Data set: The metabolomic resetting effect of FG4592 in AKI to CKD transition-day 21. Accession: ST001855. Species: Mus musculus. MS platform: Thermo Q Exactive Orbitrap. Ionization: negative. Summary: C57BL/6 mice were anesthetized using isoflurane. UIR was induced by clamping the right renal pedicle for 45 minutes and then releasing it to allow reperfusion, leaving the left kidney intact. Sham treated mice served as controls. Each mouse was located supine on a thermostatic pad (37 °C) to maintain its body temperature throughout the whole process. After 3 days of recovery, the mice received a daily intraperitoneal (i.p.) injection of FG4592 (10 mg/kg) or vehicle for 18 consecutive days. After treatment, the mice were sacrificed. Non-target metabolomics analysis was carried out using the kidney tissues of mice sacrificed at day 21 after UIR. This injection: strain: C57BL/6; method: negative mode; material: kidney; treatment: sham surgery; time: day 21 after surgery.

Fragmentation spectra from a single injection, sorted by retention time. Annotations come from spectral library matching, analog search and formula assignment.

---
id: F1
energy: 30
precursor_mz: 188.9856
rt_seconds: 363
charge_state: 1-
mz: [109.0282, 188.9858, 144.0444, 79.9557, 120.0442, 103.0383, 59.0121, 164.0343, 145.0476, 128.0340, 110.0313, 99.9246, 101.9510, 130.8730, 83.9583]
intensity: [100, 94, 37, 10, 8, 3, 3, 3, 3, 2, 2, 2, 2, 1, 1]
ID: C6H5O5S-; most likely C6H6O5S as [M-H]-. No structure assigned. Confidence 1.00.
Assigned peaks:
  188.9858 C6H5O5S- (precursor)
  109.0282 C6H5O2- (SO3 lost)
Possible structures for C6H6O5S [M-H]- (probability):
  Pyrocatechol sulfate, O=S(=O)(O)Oc1ccccc1O (0.17)
  resorcinol sulfate, O=S(=O)(O)Oc1cccc(O)c1 (0.04)
  not listed (0.79)

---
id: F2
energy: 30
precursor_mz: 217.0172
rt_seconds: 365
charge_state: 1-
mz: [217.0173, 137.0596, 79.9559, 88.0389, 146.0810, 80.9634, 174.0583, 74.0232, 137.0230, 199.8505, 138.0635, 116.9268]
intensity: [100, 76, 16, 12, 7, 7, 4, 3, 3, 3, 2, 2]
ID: C8H9O5S-; most likely C8H10O5S as [M-H]-. No structure assigned. Class: Organic sulfuric acids and derivatives. Confidence 0.99.
Assigned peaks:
  217.0173 C8H9O5S- (precursor)
  137.0596 C8H9O2- (SO3 lost)
  80.9634 HO3S-
Possible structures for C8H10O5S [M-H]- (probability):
  2-methoxy-4-methylphenol sulfate, COc1cc(C)ccc1OS(=O)(=O)O (0.12)
  (5-ethyl-2-hydroxyphenyl)oxidanesulfonic acid, CCc1ccc(O)c(OS(=O)(=O)O)c1 (0.10)
  Tyrosol 4-sulfate, O=S(=O)(O)Oc1ccc(CCO)cc1 (0.04)
  (4-ethyl-2-hydroxyphenyl) hydrogen sulfate, CCc1ccc(OS(=O)(=O)O)c(O)c1 (in silico) (0.03)
  not listed (0.71)

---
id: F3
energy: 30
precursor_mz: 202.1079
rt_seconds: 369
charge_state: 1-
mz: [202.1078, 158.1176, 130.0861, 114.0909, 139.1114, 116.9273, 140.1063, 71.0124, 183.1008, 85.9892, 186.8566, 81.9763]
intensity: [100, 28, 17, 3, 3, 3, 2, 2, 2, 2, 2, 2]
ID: C9H16NO4-; most likely C9H17NO4 as [M-H]-. No structure assigned. Class: Carboxylic acids and derivatives. Confidence 0.97.
Assigned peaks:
  202.1078 C9H16NO4- (precursor)
  158.1176 C8H16NO2- (CO2 lost)
  140.1063 C8H14NO- (CH2O3 lost)
  130.0861 C6H12NO2- (C3H4O2 lost)
  114.0909 C6H12NO- (C3H4O3 lost)
  85.9892 C2NO3-
  71.0124 C3H3O2-
Possible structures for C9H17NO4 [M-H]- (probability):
  N-Lactoyl-leucine (N-Lac-Leu), CC(C)CC(NC(=O)C(C)O)C(=O)O (0.24)
  N-Lactoyl-isoleucine (N-Lac-Ile), CCC(C)C(NC(=O)C(C)O)C(=O)O (in silico) (0.04)
  not listed (0.72)

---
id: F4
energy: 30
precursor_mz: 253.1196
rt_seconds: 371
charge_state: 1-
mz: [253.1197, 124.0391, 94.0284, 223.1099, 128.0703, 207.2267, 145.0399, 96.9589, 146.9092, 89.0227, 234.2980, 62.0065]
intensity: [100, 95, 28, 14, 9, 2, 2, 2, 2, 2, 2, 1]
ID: C12H17N2O4-; most likely C12H18N2O4 as [M-H]-. No structure assigned. Confidence 1.00.
Assigned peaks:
  253.1197 C12H17N2O4- (precursor)
  128.0703 C6H10NO2-
  124.0391 C6H6NO2-
  94.0284 C5H4NO-
Possible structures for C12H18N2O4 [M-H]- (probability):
  pyrraline, NC(CCCCn1c(C=O)ccc1CO)C(=O)O (0.23)
  Pyridosine, Cc1cc(=O)c(O)cn1CCCCC(N)C(=O)O (0.06)
  NC(CCCC[n+]1cc([O-])cc(CO)c1)C(=O)O (0.03)
  CCCCC(Nn1c(C=O)ccc1CO)C(=O)O (0.03)
  not listed (0.65)

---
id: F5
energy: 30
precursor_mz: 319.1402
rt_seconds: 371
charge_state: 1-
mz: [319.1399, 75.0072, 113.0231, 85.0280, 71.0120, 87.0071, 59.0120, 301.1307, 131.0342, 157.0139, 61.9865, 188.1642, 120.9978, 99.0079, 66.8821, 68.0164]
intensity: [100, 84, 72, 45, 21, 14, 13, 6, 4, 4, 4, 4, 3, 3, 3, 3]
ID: C14H23O8-; most likely C14H24O8 as [M-H]-. No structure assigned. Confidence 0.97.
Assigned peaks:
  319.1399 C14H23O8- (precursor)
  157.0139 C6H5O5-
  131.0342 C5H7O4-
  113.0231 C5H5O3-
  87.0071 C3H3O3-
  85.0280 C4H5O2-
  75.0072 C2H3O3-
  71.0120 C3H3O2-
  59.0120 C2H3O2-

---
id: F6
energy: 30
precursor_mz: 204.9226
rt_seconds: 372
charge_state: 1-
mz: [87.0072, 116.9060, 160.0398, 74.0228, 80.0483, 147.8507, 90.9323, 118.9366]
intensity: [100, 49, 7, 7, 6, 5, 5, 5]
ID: The ion is C4H4Cl3O3-. Confidence 0.94.
Assigned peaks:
  116.9060 CCl3- (C3H4O3 lost)
  87.0072 C3H3O3-

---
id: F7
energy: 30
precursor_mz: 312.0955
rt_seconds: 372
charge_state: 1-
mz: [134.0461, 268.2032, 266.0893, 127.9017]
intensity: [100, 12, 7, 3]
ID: The ion is C11H14N5O6-. Confidence 1.00.
Assigned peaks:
  266.0893 C10H12N5O4- (CH2O2 lost)

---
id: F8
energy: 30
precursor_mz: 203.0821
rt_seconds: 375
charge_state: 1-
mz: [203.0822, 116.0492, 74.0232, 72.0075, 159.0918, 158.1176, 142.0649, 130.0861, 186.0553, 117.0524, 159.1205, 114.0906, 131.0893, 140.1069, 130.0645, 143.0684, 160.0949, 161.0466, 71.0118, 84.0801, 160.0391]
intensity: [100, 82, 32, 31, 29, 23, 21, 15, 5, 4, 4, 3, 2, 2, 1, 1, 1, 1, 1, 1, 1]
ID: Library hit: Tryptophan; C11H12N2O2; [M-H]-; C(N)(Cc1c[nH]c2ccccc12)C(=O)O.
Assigned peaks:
  203.0822 C11H11N2O2- (precursor)
  186.0553 C11H8NO2- (NH3 lost)
  159.0918 C10H11N2- (CO2 lost)
  142.0649 C10H8N- (CH3NO2 lost)
  130.0645 C9H8N- (C2H3NO2 lost)
  116.0492 C8H6N- (C3H5NO2 lost)
  74.0232 C2H4NO2- glycinate
  72.0075 C2H2NO2-

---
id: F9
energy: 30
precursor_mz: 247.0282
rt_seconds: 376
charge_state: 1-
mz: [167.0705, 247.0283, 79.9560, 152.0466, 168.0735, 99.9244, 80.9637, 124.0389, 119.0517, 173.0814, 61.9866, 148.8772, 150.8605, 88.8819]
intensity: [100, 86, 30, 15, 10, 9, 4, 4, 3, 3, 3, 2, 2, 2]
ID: C9H11O6S-; most likely C9H12O6S as [M-H]-. No structure assigned. Confidence 0.97.
Assigned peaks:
  247.0283 C9H11O6S- (precursor)
  167.0705 C9H11O3- (SO3 lost)
  80.9637 HO3S-

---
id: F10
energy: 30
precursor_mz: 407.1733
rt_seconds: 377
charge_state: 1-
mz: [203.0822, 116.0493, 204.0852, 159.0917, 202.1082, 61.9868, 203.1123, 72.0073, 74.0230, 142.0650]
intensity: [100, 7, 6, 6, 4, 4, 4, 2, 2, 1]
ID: The ion is C22H23N4O4-. Confidence 0.99.
Assigned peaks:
  203.0822 C11H11N2O2-
  202.1082 C9H16NO4-
  159.0917 C10H11N2-
  116.0493 C8H6N-

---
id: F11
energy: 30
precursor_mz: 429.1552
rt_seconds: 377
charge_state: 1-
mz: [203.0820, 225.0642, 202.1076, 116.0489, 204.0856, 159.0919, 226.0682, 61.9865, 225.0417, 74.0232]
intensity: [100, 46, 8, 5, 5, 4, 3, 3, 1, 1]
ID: The ion is C22H22N4NaO4-. Another ion of the same compound would help confirm this. Confidence 0.95.
Assigned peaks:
  202.1076 C9H16NO4-
  159.0919 C10H11N2-
  116.0489 C8H6N-

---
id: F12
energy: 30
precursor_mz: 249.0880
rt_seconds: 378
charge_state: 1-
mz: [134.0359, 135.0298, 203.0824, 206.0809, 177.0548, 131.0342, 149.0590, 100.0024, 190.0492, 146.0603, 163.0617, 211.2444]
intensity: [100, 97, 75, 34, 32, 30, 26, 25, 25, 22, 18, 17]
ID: The ion is C12H13N2O4-. Class: Indoles and derivatives. Another ion of the same compound would help confirm this. Confidence 0.98.
Assigned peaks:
  206.0809 C11H12NO3- (HNCO lost)
  203.0824 C11H11N2O2- (CH2O2 lost)
  190.0492 C10H8NO3- (C2H5NO lost)
  177.0548 C10H9O3- (C2H4N2O lost)
  149.0590 C9H9O2-
  146.0603 C9H8NO-
  131.0342 C5H7O4-
  100.0024 C3H2NO3-
